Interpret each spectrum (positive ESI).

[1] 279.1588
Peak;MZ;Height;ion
1;80.949;31;
2;85.065;31;
3;135.081;32;
4;149.023;138;C8H5O3+
5;163.075;37;
6;177.091;82;C11H13O2+
7;219.138;1000;C14H19O2+
8;233.154;37;
9;261.150;42;C16H21O3+
10;261.184;50;
11;279.159;161;precursor
What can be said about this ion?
Ion C16H23O4+, likely [M+H]+ of C16H22O4; structure open. It comes off at 561 s.

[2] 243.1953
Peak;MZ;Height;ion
1;81.071;548;C6H9+
2;83.086;527;C6H11+
3;93.070;74;C7H9+
4;95.086;950;C7H11+
5;97.102;419;C7H13+
6;107.086;134;C8H11+
7;109.102;715;C8H13+
8;111.081;67;C7H11O+
9;113.060;139;C6H9O2+
10;115.112;64;C7H15O+
11;121.102;65;C9H13+
12;123.117;386;C9H15+
13;133.101;110;C10H13+
14;137.133;96;C10H17+
15;147.117;98;C11H15+
16;149.133;83;C11H17+
17;179.180;268;C13H23+
18;189.164;324;C14H21+
19;197.190;115;C13H25O+
20;207.175;71;C14H23O+
21;225.184;66;
22;243.196;1000;precursor
Best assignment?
Ion C14H27O3+, likely [M+H]+ of C14H26O3; structure open. Likely class: Fatty Acyls. It comes off at 578 s.
Possible structures for C14H26O3 [M+H]+ (probability): 13-keto myristic acid, CC(=O)CCCCCCCCCCCC(=O)O: 12%; something else: 88%

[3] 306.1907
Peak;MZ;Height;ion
1;109.101;178;C8H13+
2;113.060;58;C6H9O2+
3;137.096;155;C9H13O+
4;165.091;123;C10H13O2+
5;169.122;1000;C10H17O2+
6;197.117;120;C11H17O3+
7;229.143;361;C12H21O4+
8;257.138;306;C13H21O5+
Which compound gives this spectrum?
Ion C14H28NO6+, likely [M+NH4]+ of C14H24O6; structure open. Likely class: Fatty Acyls. It comes off at 528 s.

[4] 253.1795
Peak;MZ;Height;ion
1;79.055;261;C6H7+
2;81.070;538;C6H9+
3;83.086;376;C6H11+
4;91.055;396;C7H7+
5;93.070;675;C7H9+
6;95.086;637;C7H11+
7;97.065;240;C6H9O+
8;97.102;360;C7H13+
9;98.985;469;
10;107.086;454;C8H11+
11;109.101;446;C8H13+
12;119.086;499;C9H11+
13;121.101;497;C9H13+
14;123.081;241;C8H11O+
15;133.101;1000;C10H13+
16;137.096;309;C9H13O+
17;147.117;286;C11H15+
18;151.112;272;C10H15O+
19;189.164;852;C14H21+
20;199.148;256;C15H19+
21;207.174;318;C14H23O+
22;235.169;385;C15H23O2+
Annotation?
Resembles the [M+H-H2O]+ spectrum of Brassylic acid (O=C(O)CCCCCCCCCCCC(=O)O, m/z 227.1642); the precursor differs by +C2H2. That gives C15H25O3+. Probably C2H2 more (two carbons and a double bond); the site is not known. Treat the relationship as a lead only. It comes off at 559 s.

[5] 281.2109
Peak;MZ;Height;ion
1;79.055;48;C6H7+
2;81.071;152;C6H9+
3;83.086;64;C6H11+
4;93.071;74;C7H9+
5;95.086;163;C7H11+
6;107.086;90;C8H11+
7;109.102;1000;C8H13+
8;119.086;64;C9H11+
9;121.102;148;C9H13+
10;123.117;61;C9H15+
11;135.117;184;C10H15+
12;137.096;61;C9H13O+
13;149.132;50;C11H17+
14;155.107;48;C9H15O2+
15;161.133;56;C12H17+
16;168.993;85;
17;173.118;121;C9H17O3+
18;217.195;70;C16H25+
19;235.169;92;C15H23O2+
20;263.165;114;
21;263.201;116;C17H27O2+
22;281.210;259;precursor
Annotation?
The ion is C17H29O3+. It comes off at 539 s.

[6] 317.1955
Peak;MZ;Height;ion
1;81.071;153;C6H9+
2;83.050;220;C5H7O+
3;93.070;79;C7H9+
4;95.086;73;C7H11+
5;97.065;141;C6H9O+
6;97.102;92;C7H13+
7;101.060;358;C5H9O2+
8;111.044;1000;C6H7O2+
9;111.117;86;C8H15+
10;115.076;585;C6H11O2+
11;121.101;192;C9H13+
12;129.055;918;C6H9O3+
13;139.112;598;C9H15O+
14;143.070;366;C7H11O3+
15;147.065;277;C6H11O4+
16;157.123;114;C9H17O2+
17;161.081;576;C7H13O4+
18;171.138;169;C10H19O2+
19;218.199;127;
20;267.159;119;C15H23O4+
21;271.171;83;
22;299.164;52;
What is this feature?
Ion C16H29O6+, likely [M+H]+ of C16H28O6; structure open. It comes off at 555 s.

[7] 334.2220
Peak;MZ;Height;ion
1;81.070;67;C6H9+
2;83.050;119;C5H7O+
3;97.065;150;C6H9O+
4;97.102;71;C7H13+
5;98.985;219;
6;101.060;310;C5H9O2+
7;111.044;941;C6H7O2+
8;115.076;574;C6H11O2+
9;121.101;150;C9H13+
10;129.055;825;C6H9O3+
11;139.112;570;C9H15O+
12;143.070;486;C7H11O3+
13;147.065;360;C6H11O4+
14;157.122;190;C9H17O2+
15;161.081;1000;C7H13O4+
16;171.138;372;C10H19O2+
17;267.159;261;C15H23O4+
18;285.171;84;C15H25O5+
19;293.172;78;
20;299.192;80;
21;303.181;72;C15H27O6+
22;317.199;295;
What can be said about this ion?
Ion C16H32NO6+, likely [M+NH4]+ of C16H28O6; structure open. It comes off at 557 s.

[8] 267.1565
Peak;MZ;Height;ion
1;81.071;423;C6H9+
2;83.086;240;C6H11+
3;85.066;229;C5H9O+
4;93.071;255;C7H9+
5;95.086;778;C7H11+
6;103.055;210;C8H7+
7;107.086;556;C8H11+
8;109.102;1000;C8H13+
9;119.086;279;C9H11+
10;121.102;419;C9H13+
11;123.117;577;C9H15+
12;127.112;239;C8H15O+
13;133.101;225;C10H13+
14;135.117;550;C10H15+
15;149.133;226;C11H17+
16;161.133;258;C12H17+
17;181.123;354;C11H17O2+
18;191.180;349;
19;203.180;328;
20;249.150;246;
21;249.186;555;
22;267.153;548;
What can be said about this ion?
Ion C13H24NaO4+, likely [M+Na]+ of C13H24O4; structure open. This ion alone may not settle the call. It comes off at 576 s.

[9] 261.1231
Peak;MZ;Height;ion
1;148.076;83;C9H10NO+
2;161.107;153;C10H13N2+
3;172.076;41;C11H10NO+
4;188.095;101;C11H12N2O+•
5;189.102;1000;C11H13N2O+
6;189.139;31;
7;217.133;281;C13H17N2O+
8;233.093;48;C12H13N2O3+
9;261.124;828;precursor
Identity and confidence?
The ion is C14H17N2O3+. Likely class: Azoles. It comes off at 507 s.

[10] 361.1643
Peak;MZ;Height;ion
1;111.044;52;C6H7O2+
2;251.128;80;C14H19O4+
3;273.149;20;C17H21O3+
4;275.128;17;
5;277.143;21;
6;287.091;16;
7;291.159;32;C17H23O4+
8;301.143;165;C18H21O4+
9;303.123;19;C17H19O5+
10;315.159;43;C19H23O4+
11;319.154;459;C18H23O5+
12;333.170;20;C19H25O5+
13;343.154;275;C20H23O5+
14;361.164;1000;precursor
Identity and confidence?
Ion C20H25O6+, likely [M+H]+ of C20H24O6; structure open. It comes off at 568 s.

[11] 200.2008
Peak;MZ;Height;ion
1;75.100;67;
2;88.040;41;
3;88.076;535;C4H10NO+
4;100.076;39;C5H10NO+
5;128.951;96;
6;140.072;28;
7;146.961;100;
8;153.956;42;
9;158.961;60;
10;167.207;27;
11;172.111;42;
12;200.201;1000;precursor
What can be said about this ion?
Ion C12H26NO+, likely [M+H]+ of C12H25NO; structure open. It comes off at 576 s.
Possible structures for C12H25NO [M+H]+ (probability): Dodecanamide, CCCCCCCCCCCC(N)=O: 49%; 4-octylmorpholine, CCCCCCCCN1CCOCC1: 4%; something else: 47%

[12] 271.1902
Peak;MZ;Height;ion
1;81.070;127;C6H9+
2;83.086;119;C6H11+
3;91.055;85;C7H7+
4;93.070;193;C7H9+
5;95.086;170;C7H11+
6;97.102;135;C7H13+
7;107.086;142;C8H11+
8;109.101;139;C8H13+
9;119.086;160;C9H11+
10;121.101;183;C9H13+
11;123.117;94;C9H15+
12;133.101;328;C10H13+
13;137.096;122;C9H13O+
14;147.117;77;C11H15+
15;151.112;106;C10H15O+
16;189.164;473;C14H21+
17;199.148;128;C15H19+
18;207.174;268;C14H23O+
19;217.159;124;C15H21O+
20;235.169;434;C15H23O2+
21;253.179;85;C15H25O3+
22;271.190;1000;precursor
Which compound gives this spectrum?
The ion is C15H27O4+. Likely class: Fatty Acyls. It comes off at 559 s.

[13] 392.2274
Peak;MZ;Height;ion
1;83.050;31;
2;101.060;54;C5H9O2+
3;111.044;236;C6H7O2+
4;115.076;85;C6H11O2+
5;129.055;178;C6H9O3+
6;143.070;146;C7H11O3+
7;147.065;73;C6H11O4+
8;149.024;48;C8H5O3+
9;161.081;198;C7H13O4+
10;215.128;614;C11H19O4+
11;229.143;1000;C12H21O4+
12;247.154;51;C12H23O5+
Which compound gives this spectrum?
Ion C18H34NO8+, likely [M+NH4]+ of C18H30O8; structure open. Likely class: Carboxylic acids and derivatives. It comes off at 521 s.
Possible structures for C18H30O8 [M+NH4]+ (probability): CC(C)(COC(=O)CCCCCC(=O)O)COC(=O)CCCCC(=O)O (in silico): 15%; something else: 85%

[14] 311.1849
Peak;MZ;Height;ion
1;95.086;38;
2;107.050;40;C7H7O+
3;127.076;73;C7H11O2+
4;163.112;42;C11H15O+
5;181.122;49;C11H17O2+
6;191.107;58;C12H15O2+
7;205.123;47;C13H17O2+
8;209.117;1000;C12H17O3+
9;237.112;781;C13H17O4+
10;247.170;36;
11;255.123;133;C13H19O5+
12;265.180;320;C16H25O3+
13;283.192;33;
14;293.176;245;C17H25O4+
15;311.186;313;precursor
What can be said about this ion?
The ion is C17H27O5+. It comes off at 508 s.

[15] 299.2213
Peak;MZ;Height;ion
1;81.070;476;C6H9+
2;83.086;147;C6H11+
3;93.071;240;C7H9+
4;95.086;1000;C7H11+
5;107.086;196;C8H11+
6;109.101;377;C8H13+
7;119.086;152;C9H11+
8;121.101;814;C9H13+
9;123.081;151;C8H11O+
10;123.117;390;C9H15+
11;133.102;166;C10H13+
12;135.117;861;C10H15+
13;139.112;407;C9H15O+
14;147.117;134;C11H15+
15;187.133;217;C10H19O3+
16;203.127;207;C10H19O4+
17;217.195;599;C16H25+
18;221.191;202;C15H25O+
19;235.206;297;C16H27O+
20;245.190;141;C17H25O+
21;263.200;390;C17H27O2+
22;281.211;205;C17H29O3+
What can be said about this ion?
The ion is C17H31O4+. It comes off at 542 s.

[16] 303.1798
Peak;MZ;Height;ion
1;81.071;94;C6H9+
2;83.050;147;C5H7O+
3;83.086;201;C6H11+
4;95.086;104;C7H11+
5;97.102;646;C7H13+
6;101.060;518;C5H9O2+
7;107.086;140;C8H11+
8;111.044;515;C6H7O2+
9;115.076;134;C6H11O2+
10;125.096;1000;C8H13O+
11;129.055;537;C6H9O3+
12;143.070;112;C7H11O3+
13;143.107;256;C8H15O2+
14;147.065;304;C6H11O4+
15;157.122;515;C9H17O2+
16;161.081;203;C7H13O4+
17;175.133;113;C9H19O3+
18;204.183;120;
19;253.144;102;C14H21O4+
20;257.153;153;
21;268.198;96;
22;285.148;149;
Best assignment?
Ion C15H27O6+, likely [M+H]+ of C15H26O6; structure open. It comes off at 526 s.

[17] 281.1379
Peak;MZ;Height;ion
1;81.071;100;C6H9+
2;95.086;88;C7H11+
3;101.060;246;C5H9O2+
4;105.034;456;C7H5O+
5;107.086;103;C8H11+
6;109.101;123;C8H13+
7;119.086;89;C9H11+
8;121.102;71;C9H13+
9;122.092;90;
10;123.081;90;C8H11O+
11;123.117;140;C9H15+
12;147.117;82;C11H15+
13;151.112;143;C10H15O+
14;163.075;483;C10H11O2+
15;165.055;272;C9H9O3+
16;221.117;271;C13H17O3+
17;225.077;62;
18;235.133;72;C14H19O3+
19;239.128;1000;C13H19O4+
20;263.165;104;
21;263.202;92;
22;281.140;631;precursor
Which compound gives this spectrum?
Ion C15H21O5+, likely [M+H]+ of C15H20O5; structure open. It comes off at 567 s.

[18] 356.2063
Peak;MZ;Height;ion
1;83.086;56;C6H11+
2;111.081;55;C7H11O+
3;117.055;368;C5H9O3+
4;129.091;138;C7H13O2+
5;147.044;31;
6;173.134;46;C13H17+
7;177.055;169;C10H9O3+
8;229.123;41;C15H17O2+
9;233.154;37;
10;237.077;140;
11;255.086;31;
12;261.148;500;C16H21O3+
13;275.199;54;
14;289.144;54;C17H21O4+
15;293.174;33;
16;307.154;37;
17;321.111;117;
18;321.169;1000;C18H25O5+
19;321.202;55;
20;339.118;45;
21;339.216;35;
Identity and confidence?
Ion C18H30NO6+, likely [M+NH4]+ of C18H26O6; structure open. It comes off at 529 s.

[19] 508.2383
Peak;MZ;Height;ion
1;83.050;81;C5H7O+
2;97.065;45;C6H9O+
3;101.060;428;C5H9O2+
4;107.086;48;C8H11+
5;111.044;315;C6H7O2+
6;115.076;92;C6H11O2+
7;123.081;32;
8;129.055;732;C6H9O3+
9;143.070;119;C7H11O3+
10;147.066;32;
11;161.081;150;C7H13O4+
12;185.081;396;C9H13O4+
13;203.092;109;C9H15O5+
14;217.108;90;C10H17O5+
15;331.139;301;C15H23O8+
16;345.154;1000;C16H25O8+
17;455.240;31;
18;473.210;31;
What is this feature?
Ion C22H38NO12+, likely [M+NH4]+ of C22H34O12; structure open. It comes off at 495 s.

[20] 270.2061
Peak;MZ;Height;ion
1;89.060;61;
2;91.055;115;C7H7+
3;119.086;1000;C9H11+
4;135.102;364;C6H15O3+
Annotation?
The ion is C15H28NO3+. Likely class: Benzene and substituted derivatives. It comes off at 571 s.

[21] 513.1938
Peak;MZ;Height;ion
1;91.978;19;
2;101.060;91;C5H9O2+
3;111.044;52;C6H7O2+
4;129.054;86;C6H9O3+
5;169.047;98;C6H10NaO4+
6;181.086;29;C10H13O3+
7;183.062;89;C7H12NaO4+
8;185.081;42;C9H13O4+
9;269.064;20;C10H14NaO7+
10;340.106;22;
11;341.100;19;
12;345.151;27;
13;353.084;23;C14H18NaO9+
14;353.121;224;C15H22NaO8+
15;367.094;28;
16;367.136;447;C16H24NaO8+
17;513.192;1000;precursor
What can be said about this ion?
Ion C22H34NaO12+, likely [M+Na]+ of C22H34O12; structure open. It comes off at 495 s.

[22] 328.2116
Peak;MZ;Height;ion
1;107.086;85;C8H11+
2;121.101;53;C9H13+
3;149.096;337;C10H13O+
4;161.132;49;C12H17+
5;165.091;50;C10H13O2+
6;187.148;72;C14H19+
7;189.127;49;
8;191.107;133;
9;199.148;56;C15H19+
10;201.164;219;C15H21+
11;215.143;102;C15H19O+
12;219.102;98;
13;229.159;564;C16H21O+
14;231.174;74;C16H23O+
15;233.117;69;C14H17O3+
16;247.169;382;C16H23O2+
17;249.185;51;C16H25O2+
18;257.154;245;C17H21O2+
19;265.180;97;C16H25O3+
20;275.164;1000;C17H23O3+
21;293.175;592;C17H25O4+
22;311.185;514;C17H27O5+
What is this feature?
Ion C17H30NO5+, likely [M+NH4]+ of C17H26O5; structure open. It comes off at 540 s.

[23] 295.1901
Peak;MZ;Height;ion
1;95.086;69;C7H11+
2;97.065;110;C6H9O+
3;107.086;69;C8H11+
4;109.102;80;C8H13+
5;111.045;63;
6;121.101;78;C9H13+
7;123.081;118;C8H11O+
8;125.060;70;
9;133.102;71;C10H13+
10;135.117;70;C10H15+
11;137.096;67;C9H13O+
12;147.117;96;C11H15+
13;161.096;64;C11H13O+
14;179.106;71;
15;193.160;93;C13H21O+
16;213.164;109;C16H21+
17;217.159;69;C15H21O+
18;231.174;90;C16H23O+
19;249.185;545;C16H25O2+
20;259.169;126;C17H23O2+
21;277.180;1000;C17H25O3+
22;295.189;342;precursor
What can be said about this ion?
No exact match. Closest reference: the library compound, CC(C(=O)O)=C1CCC2(C)CCC(O)C(C)C2C1=O ([M+H]+ 267.1591), shifted by +28.0313 (+C2H4). Ion C17H27O4+, neutral C17H26O4. Treat the relationship as a lead only. It comes off at 506 s.

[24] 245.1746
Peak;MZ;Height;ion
1;79.055;78;C6H7+
2;81.071;225;C6H9+
3;83.086;234;C6H11+
4;93.070;281;C7H9+
5;95.086;154;C7H11+
6;97.065;252;C6H9O+
7;107.086;259;C8H11+
8;109.102;111;C8H13+
9;111.081;130;C7H11O+
10;121.102;164;C9H13+
11;135.117;711;C10H15+
12;145.101;90;C11H13+
13;149.133;728;C11H17+
14;153.127;534;C10H17O+
15;159.117;162;C12H15+
16;163.112;153;C11H15O+
17;167.143;388;C11H19O+
18;177.127;132;C12H17O+
19;181.122;79;C11H17O2+
20;199.169;136;C12H23O2+
21;217.142;73;
22;245.175;1000;precursor
Identity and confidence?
Ion C13H25O4+, likely [M+H]+ of C13H24O4; structure open. It comes off at 572 s.

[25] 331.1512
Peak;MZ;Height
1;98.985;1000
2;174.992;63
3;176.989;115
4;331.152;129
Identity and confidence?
The ion is C17H24NaO5+. This ion alone may not settle the call. It comes off at 558 s.

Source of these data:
Source given for the study: environmental samples
Instrument: Q Exactive
Sample: method: acidic mobile phase; material: seawater dissolved organic matter; setting: surface seawater, pier
Data set: 2D-DOM I
Keywords: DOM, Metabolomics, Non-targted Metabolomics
